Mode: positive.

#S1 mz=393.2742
[81.0705,60] (C6H9+);
[83.0611,128] (C4H7N2+);
[84.0449,201] (C4H6NO+);
[93.0703,56] (C7H9+);
[95.0859,52] (C7H11+);
[101.0714,77] (C4H9N2O+);
[102.0555,49] (C4H8NO2+);
[107.0859,81] (C8H11+);
[121.1015,81] (C9H13+);
[129.0660,444] (C5H9N2O2+);
[130.0500,999] (C5H8NO3+);
[147.0765,468] (C5H11N2O3+);
[247.2056,83] (C17H27O+)
Best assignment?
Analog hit: FA 19:2 amide of glutamine | [M+H]+ | delta -30.0470 | -C2H6. So [M+H]+ of C22H36N2O4. Observed at 841 s.

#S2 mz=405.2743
[83.0609,157] (C4H7N2+);
[84.0450,342] (C4H6NO+);
[101.0713,124] (C4H9N2O+);
[102.0553,48] (C4H8NO2+);
[105.0702,63] (C8H9+);
[119.0858,52] (C9H11+);
[129.0660,468] (C5H9N2O2+);
[130.0500,999] (C5H8NO3+);
[133.1013,95] (C10H13+);
[147.0764,560] (C5H11N2O3+);
[147.1169,80] (C11H15+);
[159.1169,72] (C12H15+);
[161.1324,67] (C12H17+);
[175.1481,44] (C13H19+);
[241.1948,76] (C18H25+);
[259.2055,256] (C18H27O+);
[388.2480,67];
[405.2742,80] (precursor)
What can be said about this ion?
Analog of FA 20:4 amide of glutamine; mass difference -28.0313, -C2H4. So [M+H]+ of C23H36N2O4. Most simply C2H4 fewer (chain two carbons shorter), position undetermined. The scaffold is a hypothesis. Observed at 844 s.

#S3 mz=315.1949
[187.1118,999] (C13H15O+);
[199.1114,148] (C14H15O+);
[213.1275,40] (C15H17O+);
[227.1434,54] (C16H19O+ loss of C4H8O2);
[269.1896,111] (C19H25O+ loss of CH2O2);
[315.1954,925] (precursor)
Annotation?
Level 2: 1,4a-dimethyl-9-oxo-7-propan-2-yl-3,4,10,10a-tetrahydro-2H-phenanthrene-1-carboxylic acid | C20H26O3 | [M+H]+ | CC(C)c1ccc2c(c1)C(=O)CC1C(C)(C(=O)O)CCCC21C. Observed at 836 s.

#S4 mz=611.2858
[218.1230,18];
[407.2236,16];
[421.2383,70];
[451.2128,50];
[465.2292,112];
[466.2352,36];
[476.2573,15];
[479.2454,45] (C30H31N4O2+);
[493.2590,16];
[494.2690,51];
[523.2330,20];
[537.2495,51] (C32H33N4O4+ loss of C3H6O2);
[538.2576,228] (C32H34N4O4+•);
[551.2656,35] (C33H35N4O4+ loss of C2H4O2);
[565.2806,73] (C34H37N4O4+ loss of CH2O2);
[567.2967,323] (C34H39N4O4+ loss of CO2);
[579.2590,16];
[611.2864,999] (precursor)
What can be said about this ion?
C35H39N4O6+; most likely C35H38N4O6 as [M+H]+. No structure assigned. Likely class: Tetrapyrroles and derivatives. Confidence 0.97. Observed at 888 s.
Possible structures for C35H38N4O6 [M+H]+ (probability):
- CCC1=C(C)C2=NC1=CC1=NC(=C(CC(=O)OC)C3=NC(=CC4=NC(=C2)C(CC)=C4C)C(C)C3CCC(=O)O)C(C(=O)O)=C1C (in silico) 0.06
- CCC1c2cc3[nH]c4c(c3C)C(=O)C(C(=O)O)c4c3nc(cc4[nH]c(cc(n2)C1C)c(C(C)=O)c4C)C(C)C3CCC(=O)OC 0.06
- not listed 0.88

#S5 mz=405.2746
[83.0611,165] (C4H7N2+);
[84.0450,220] (C4H6NO+);
[101.0715,134] (C4H9N2O+);
[102.0554,63] (C4H8NO2+);
[105.0701,72] (C8H9+);
[129.0660,605] (C5H9N2O2+);
[130.0501,999] (C5H8NO3+);
[133.1013,108] (C10H13+);
[147.0765,675] (C5H11N2O3+);
[147.1169,122] (C11H15+);
[159.1169,77] (C12H15+);
[161.1325,105] (C12H17+);
[216.9602,60];
[241.1954,97] (C18H25+);
[259.2055,374] (C18H27O+);
[387.2504,82];
[388.2489,139];
[405.2758,212] (precursor)
Which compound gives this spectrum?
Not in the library, but it fragments like FA 20:3 amide of glutamine offset by -30.0470 = -C2H6. Ion C23H37N2O4+, neutral C23H36N2O4. The scaffold is a hypothesis. Observed at 875 s.

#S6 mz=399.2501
[55.0549,197] (C4H7+);
[57.0705,459] (C4H9+ from *CCCC);
[59.0610,89];
[60.0659,48];
[83.0861,316] (C6H11+);
[98.9848,127] (H4O4P+);
[101.0966,327] (C6H13O+ from *CCOCCCC);
[142.1223,68];
[143.0103,107] (C2H8O5P+);
[149.0452,346];
[167.0554,582];
[169.0338,60];
[199.0731,999] (C6H16O5P+);
[299.1615,606] (C12H28O6P+ from *OP(=O)(OCCOCCCC)OCCOCCCC);
[341.0049,64];
[358.2646,56];
[399.2499,126] (precursor)
What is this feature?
C18H39O7P, seen as [M+H]+; assigned to Tri(butoxyethyl)phosphate, CCCCOCCOP(=O)(OCCOCCCC)OCCOCCCC. Likely class: Organic phosphoric acids and derivatives. Confidence 0.93. Observed at 874 s.
Possible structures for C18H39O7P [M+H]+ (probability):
- Tri(butoxyethyl)phosphate, CCCCOCCOP(=O)(OCCOCCCC)OCCOCCCC 0.93
- not listed 0.07

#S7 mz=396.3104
[55.0549,94] (C4H7+);
[60.0451,223] (C2H6NO+);
[69.0705,167] (C5H9+);
[81.0705,342] (C6H9+);
[83.0861,203] (C6H11+);
[88.0399,122] (C3H6NO2+);
[95.0860,460] (C7H11+);
[97.1015,169] (C7H13+);
[106.0502,999] (C3H8NO3+);
[109.1016,390] (C8H13+);
[121.1014,95] (C9H13+);
[123.1171,301] (C9H15+);
[137.1325,100] (C10H17+);
[149.1327,87] (C11H17+);
[186.0762,114] (C8H12NO4+);
[273.2572,128] (C20H33+);
[291.2683,246] (C20H35O+);
[396.3107,218] (precursor)
Identity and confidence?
Ion formula C23H42NO4+; adduct and structure open. Likely class: Carboxylic acids and derivatives. Confidence 0.99. Observed at 845 s.

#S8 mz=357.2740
[57.0706,54];
[71.0861,45];
[83.0609,86] (C4H7N2+);
[84.0449,221] (C4H6NO+);
[95.0859,57] (C7H11+);
[101.0712,94] (C4H9N2O+);
[129.0660,434] (C5H9N2O2+);
[130.0500,999] (C5H8NO3+);
[147.0765,455] (C5H11N2O3+);
[184.0733,80];
[211.2056,81] (C14H27O+);
[228.2322,72] (C14H30NO+)
What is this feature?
Putatively Gln-C14:0 (C19H36N2O4, [M+H]+): CCCCCCCCCCCCCC(=O)NC(CCC(N)=O)C(=O)O Branching and double-bond position are not determined by this spectrum. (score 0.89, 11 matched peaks). Observed at 882 s.

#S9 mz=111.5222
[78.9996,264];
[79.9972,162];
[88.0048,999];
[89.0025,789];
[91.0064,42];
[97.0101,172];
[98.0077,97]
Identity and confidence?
No annotation. Observed at 849 s.

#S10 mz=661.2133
[429.1920,204];
[455.1723,64];
[473.1829,125];
[483.1675,66];
[501.1771,124];
[527.1561,113];
[530.2164,216];
[539.1929,310] (C27H31ClF3N2O4+);
[540.1956,279] (C27H33ClF2NO6+);
[546.2114,95] (C29H31F3NO6+);
[557.2036,346] (C27H33ClF3N2O5+);
[558.2064,125];
[573.1976,63];
[574.2061,999];
[602.1961,91] (C28H35ClF2NO9+ loss of C2H2FN);
[615.2087,245] (C29H35ClF3N2O7+ loss of CH2O2);
[643.2040,426] (C30H35ClF3N2O8+ loss of H2O);
[661.2142,78] (precursor)
Identity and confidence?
Formula only (level 4): C30H36ClF3N2O9, [M+H]+. Observed at 831 s.

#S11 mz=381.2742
[67.0548,85] (C5H7+);
[81.0706,120] (C6H9+);
[83.0609,191] (C4H7N2+);
[84.0449,310] (C4H6NO+);
[95.0862,86] (C7H11+);
[101.0712,132] (C4H9N2O+);
[129.0661,493] (C5H9N2O2+);
[130.0500,999] (C5H8NO3+);
[133.1014,53] (C10H13+);
[147.0763,530] (C5H11N2O3+);
[163.8561,49];
[196.1585,51];
[217.1948,74] (C16H25+);
[217.2288,76] (C12H29N2O+);
[235.2060,109] (C16H27O+);
[241.8276,66];
[370.8622,54]
Best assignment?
Ion formula C21H37N2O4+; adduct and structure open. Confidence 0.98. Observed at 851 s.

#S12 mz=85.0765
[52.9376,31];
[55.0126,37];
[56.0498,31] (C3H6N+ loss of CH3N);
[58.0658,112] (C3H8N+ loss of HCN);
[62.9427,39];
[68.0501,119] (C4H6N+ loss of NH3);
[85.0766,999] (precursor)
What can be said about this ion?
Ion formula C4H9N2+; adduct and structure open. Confidence 1.00. Observed at 878 s.
Possible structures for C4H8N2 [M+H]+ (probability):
- 4-aminobutanenitrile, N#CCCCN 0.11
- 2-methylpropane-1,3-diimine, CC(C=N)C=N 0.04
- not listed 0.85

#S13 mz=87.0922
[59.0610,31] (C2H7N2+ loss of C2H4);
[70.0658,552] (C4H8N+ loss of NH3);
[87.0922,999] (precursor)
Best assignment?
C4H11N2+; most likely C4H10N2 as [M+H]+. No structure assigned. Confidence 0.95. Observed at 866 s.
Possible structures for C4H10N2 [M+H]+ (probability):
- Piperazine, C1CNCCN1 0.32
- pyrrolidin-3-amine, NC1CCNC1 0.20
- not listed 0.48

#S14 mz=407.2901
[81.0705,46] (C6H9+);
[83.0610,133] (C4H7N2+);
[84.0450,282] (C4H6NO+);
[93.0704,52] (C7H9+);
[95.0861,47] (C7H11+);
[101.0714,106] (C4H9N2O+);
[107.0860,41] (C8H11+);
[121.1015,53] (C9H13+);
[129.0661,480] (C5H9N2O2+);
[130.0501,999] (C5H8NO3+);
[135.1170,49] (C10H15+);
[147.0765,499] (C5H11N2O3+);
[261.2213,121] (C18H29O+)
Which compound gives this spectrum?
C23H38N2O4, seen as [M+H]+: FA 18:3 amide of glutamine. Observed at 876 s.

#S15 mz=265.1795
[50.0591,51];
[54.9212,52];
[57.0706,200] (C4H9+);
[58.9545,54];
[69.0375,49];
[70.9876,51];
[73.9650,47];
[95.0859,127] (C7H11+);
[107.0495,999] (C7H7O+);
[149.0597,688] (C9H9O2+);
[167.0702,225] (C9H11O3+ loss of C7H14);
[182.9024,143];
[183.9121,164];
[208.1056,74];
[219.1857,66];
[241.9169,135];
[265.1779,78] (precursor)
What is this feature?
C16H25O3+; most likely C16H24O3 as [M+H]+. No structure assigned. Confidence 0.97. Observed at 841 s.
Possible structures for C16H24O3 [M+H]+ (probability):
- CCCCCCCOC(=O)CCc1ccc(O)cc1 (in silico) 0.15
- not listed 0.85

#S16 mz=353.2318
[57.0706,165] (C4H9+);
[107.0858,90] (C8H11+);
[149.0962,279] (C10H13O+);
[189.1274,63] (C13H17O+);
[191.1066,147] (C12H15O2+);
[201.1635,258] (C15H21+);
[215.1432,68];
[219.1012,100];
[229.1588,611];
[231.1744,100] (C16H23O+);
[233.1172,84];
[247.1693,432] (C16H23O2+);
[257.1534,312] (C17H21O2+ loss of C3H12O3);
[265.1795,132] (C16H25O3+ loss of C4H8O2);
[275.1639,999] (C17H23O3+ loss of C3H10O2);
[293.1742,555] (C17H25O4+ loss of C3H8O);
[307.2260,90];
[311.1849,370] (C17H27O5+ loss of C3H6)
Identity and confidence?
C20H33O5+; most likely C20H32O5 as [M+H]+. No structure assigned. Confidence 0.95. Observed at 869 s.

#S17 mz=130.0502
[84.0450,999] (C4H6NO+ loss of CH2O2);
[85.0291,42] (C4H5O2+ loss of CH3NO);
[108.0231,44];
[130.0501,301] (precursor)
Identity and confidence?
Ion formula C5H8NO3+; adduct and structure open. Likely class: Carboxylic acids and derivatives. Possibly formed in the source. Confidence 1.00. Observed at 879 s.

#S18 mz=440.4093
[60.0451,999] (C2H6NO+);
[68.9510,53];
[74.0604,86] (C3H8NO+);
[80.9597,55];
[85.9941,64];
[95.0862,66] (C7H11+);
[124.0232,60];
[182.0582,59];
[186.1855,655] (C11H24NO+);
[239.2424,78];
[262.2532,98];
[265.8263,76];
[280.2634,530] (C18H34NO+);
[298.2738,540] (C18H36NO2+);
[440.4099,993] (precursor)
Which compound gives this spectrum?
Ion formula C27H54NO3+; adduct and structure open. Confidence 0.93. Observed at 820 s.

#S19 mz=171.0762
[72.0450,419] (C3H6NO+ loss of C4H5NO2);
[83.0860,117] (C6H11+ loss of CN2O3);
[84.0450,628] (C4H6NO+ loss of C3H5NO2);
[89.0715,758] (C3H9N2O+ loss of C4H2O2);
[118.9841,95];
[130.0500,999] (C5H8NO3+ loss of C2H3N)
Best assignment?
Ion formula C7H11N2O3+; adduct and structure open. Confidence 1.00. Observed at 880 s.
Possible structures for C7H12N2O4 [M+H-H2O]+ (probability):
- Aceglutamide, CC(=O)NC(CCC(N)=O)C(=O)O 0.30
- not listed 0.70

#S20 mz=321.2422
[95.0861,21] (C7H11+);
[109.0652,15] (C7H9O+);
[119.0860,19] (C9H11+);
[121.1014,17] (C9H13+);
[123.0807,90] (C8H11O+);
[137.0959,16] (C9H13O+);
[151.1118,19] (C10H15O+);
[179.1432,377] (C12H19O+);
[261.2209,15] (C18H29O+ loss of C2H4O2);
[265.1800,143] (C16H25O3+ loss of C4H8);
[303.2312,53];
[321.2424,999] (precursor)
Annotation?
Ion formula C20H33O3+; adduct and structure open. Confidence 1.00. Observed at 860 s.

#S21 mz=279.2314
[67.0549,428] (C5H7+);
[81.0705,705] (C6H9+);
[83.0861,107] (C6H11+);
[93.0704,77] (C7H9+);
[95.0861,590] (C7H11+);
[109.1016,429] (C8H13+);
[121.1014,84] (C9H13+);
[123.1171,353] (C9H15+);
[133.1014,74] (C10H13+);
[135.1169,93] (C10H15+);
[137.1325,134] (C10H17+);
[149.0233,192];
[149.1324,79] (C11H17+);
[151.1481,80] (C11H19+);
[213.9227,145];
[214.9226,262];
[261.2211,149] (C18H29O+ loss of H2O);
[279.2319,999] (precursor)
Which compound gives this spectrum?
Ion formula C18H31O2+; adduct and structure open. Likely class: Fatty Acyls. Confidence 1.00. Observed at 844 s.

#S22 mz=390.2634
[67.0549,82] (C5H7+);
[81.0705,134] (C6H9+);
[83.0610,86];
[84.0450,768] (C4H6NO+);
[93.0704,61] (C7H9+);
[95.0861,113] (C7H11+);
[102.0554,803] (C4H8NO2+);
[109.1016,89] (C8H13+);
[121.1015,91] (C9H13+);
[130.0501,999] (C5H8NO3+);
[135.1170,93] (C10H15+);
[149.1327,68] (C11H17+);
[243.2109,86] (C18H27+);
[261.2212,398] (C18H29O+);
[327.2319,115] (C22H31O2+ loss of CH5NO2);
[344.2583,112] (C22H34NO2+ loss of CH2O2);
[372.2535,77] (C23H34NO3+ loss of H2O);
[390.2635,334] (precursor)
Identity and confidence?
Ion formula C23H36NO4+; adduct and structure open. Likely class: Carboxylic acids and derivatives. Confidence 0.99. Observed at 878 s.

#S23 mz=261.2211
[67.0549,101] (C5H7+);
[79.0548,117] (C6H7+);
[81.0704,155] (C6H9+);
[93.0704,228] (C7H9+);
[95.0860,131] (C7H11+);
[107.0859,209] (C8H11+);
[109.1015,72] (C8H13+);
[119.0858,56] (C9H11+);
[121.1014,231] (C9H13+);
[131.0856,61] (C10H11+);
[133.1013,69] (C10H13+);
[135.1169,211] (C10H15+);
[149.1325,137] (C11H17+);
[159.1168,58] (C12H15+);
[161.1326,64] (C12H17+);
[173.1325,58] (C13H17+ loss of C5H12O);
[243.2106,121] (C18H27+ loss of H2O);
[261.2211,999] (precursor)
Which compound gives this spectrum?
Ion formula C18H29O+; adduct and structure open. Possibly formed in the source. Confidence 1.00. Observed at 878 s.

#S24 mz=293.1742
[57.0705,313] (C4H9+);
[107.0858,98] (C8H11+);
[149.0960,391] (C10H13O+);
[161.1324,95] (C12H17+);
[187.1482,86] (C14H19+);
[191.1066,162] (C12H15O2+);
[199.1472,94];
[201.1637,344] (C15H21+ loss of C2H4O4);
[215.1426,109];
[219.1012,189] (C13H15O3+ loss of C4H10O);
[229.1587,787] (C16H21O+ loss of CH2O2 + H2O);
[231.1743,124] (C16H23O+ loss of CH2O3);
[233.1173,98] (C14H17O3+ loss of C3H8O);
[247.1691,850] (C16H23O2+ loss of CH2O2);
[249.1847,121] (C16H25O2+ loss of CO2);
[257.1535,307] (C17H21O2+ loss of 2 H2O);
[275.1640,999] (C17H23O3+ loss of H2O);
[293.1745,823] (precursor)
Best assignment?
Ion formula C17H25O4+; adduct and structure open. Confidence 1.00. Observed at 870 s.

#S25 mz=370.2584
[130.0499,94];
[149.0962,183] (C10H13O+);
[165.0911,65] (C10H13O2+);
[191.1066,91] (C12H15O2+);
[199.1483,73] (C15H19+);
[201.1639,115] (C15H21+);
[213.1628,62];
[219.1009,82];
[229.1586,452];
[231.1745,87];
[247.1691,363];
[257.1533,277] (C17H21O2+);
[265.1800,64] (C16H25O3+);
[275.1641,999] (C17H23O3+ loss of C3H13NO2);
[293.1746,952] (C17H25O4+ loss of C3H11NO);
[307.2266,89] (C19H31O3+ loss of CH5NO2);
[311.1853,742] (C17H27O5+ loss of C3H9N);
[353.2315,182]
Best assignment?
C20H36NO5+; most likely C20H32O5 as [M+NH4]+. No structure assigned. Confidence 0.92. Observed at 869 s.

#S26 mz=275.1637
[149.0962,430] (C10H13O+);
[159.1167,78] (C12H15+);
[165.0910,74] (C10H13O2+);
[173.0960,88] (C12H13O+);
[175.1117,74] (C12H15O+);
[187.1117,88] (C13H15O+ loss of C4H8O2);
[187.1482,104] (C14H19+ loss of C3H4O3);
[199.1480,66];
[201.0910,58] (C13H13O2+ loss of C4H10O);
[201.1636,201] (C15H21+ loss of C2H2O3);
[215.1431,188] (C15H19O+ loss of C2H4O2);
[219.1015,200] (C13H15O3+ loss of C4H8);
[229.1586,683] (C16H21O+ loss of CH2O2);
[233.1173,131];
[247.1692,60] (C16H23O2+ loss of CO);
[257.0801,60];
[257.1533,361] (C17H21O2+ loss of H2O);
[275.1638,999] (precursor)
What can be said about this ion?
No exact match. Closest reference: Terrecyclic Acid, C=C1C(=O)CC2C3CCC(C(=O)O)C12CC3(C)C ([M+H]+ 249.1485), shifted by +26.0157 (+C2H2). Likely C17H22O3, observed as [M+H]+. The link is tentative. Possibly an in-source product of S24. Observed at 870 s.

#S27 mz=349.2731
[71.0861,44] (C5H11+);
[94.9251,29];
[95.0860,34] (C7H11+);
[123.0806,80] (C8H11O+);
[159.1853,33];
[179.1431,436] (C12H19O+);
[193.1599,33] (C13H21O+);
[210.0550,32];
[234.1450,25];
[258.1250,28];
[293.2110,95] (C18H29O3+ loss of C4H8);
[331.2621,48];
[349.2733,999] (precursor)
What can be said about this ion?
Ion formula C22H37O3+; adduct and structure open. Confidence 0.99. Observed at 888 s.

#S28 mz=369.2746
[67.0548,41] (C5H7+);
[83.0610,130] (C4H7N2+);
[84.0450,238] (C4H6NO+);
[101.0715,92] (C4H9N2O+);
[121.1014,99] (C9H13+);
[129.0660,382] (C5H9N2O2+);
[130.0501,999] (C5H8NO3+);
[135.1168,57] (C10H15+);
[147.0765,488] (C5H11N2O3+);
[205.1954,82] (C15H25+);
[223.2057,55] (C15H27O+);
[240.2320,71] (C15H30NO+);
[369.2758,174] (precursor)
Identity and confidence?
C20H37N2O4+; most likely C20H36N2O4 as [M+H]+. No structure assigned. Likely class: Carboxylic acids and derivatives. Confidence 0.96. Observed at 887 s.

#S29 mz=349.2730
[69.0704,40] (C5H9+);
[133.1013,50] (C10H13+);
[179.1430,77] (C12H19O+);
[191.1429,69] (C13H19O+);
[303.2684,165] (C21H35O+ loss of CH2O2);
[331.2631,999] (C22H35O2+ loss of H2O);
[349.2722,167] (precursor)
Annotation?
Ion formula C22H37O3+; adduct and structure open. Confidence 1.00. Observed at 831 s.
Possible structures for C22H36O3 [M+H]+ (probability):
- CC=Cc1oc(CCCCCCCCCCCCC(=O)O)c(C)c1C (in silico) 0.06
- CCCC=Cc1oc(CCCCCCCCCCC(=O)O)c(C)c1C 0.06
- not listed 0.88

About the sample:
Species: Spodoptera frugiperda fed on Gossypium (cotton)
Acquired on: Q Exactive
Preparation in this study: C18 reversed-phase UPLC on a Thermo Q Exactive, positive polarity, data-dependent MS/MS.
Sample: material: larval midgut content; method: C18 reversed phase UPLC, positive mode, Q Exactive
Data set: Massive Cotton pos gutcontent faeces
Accession: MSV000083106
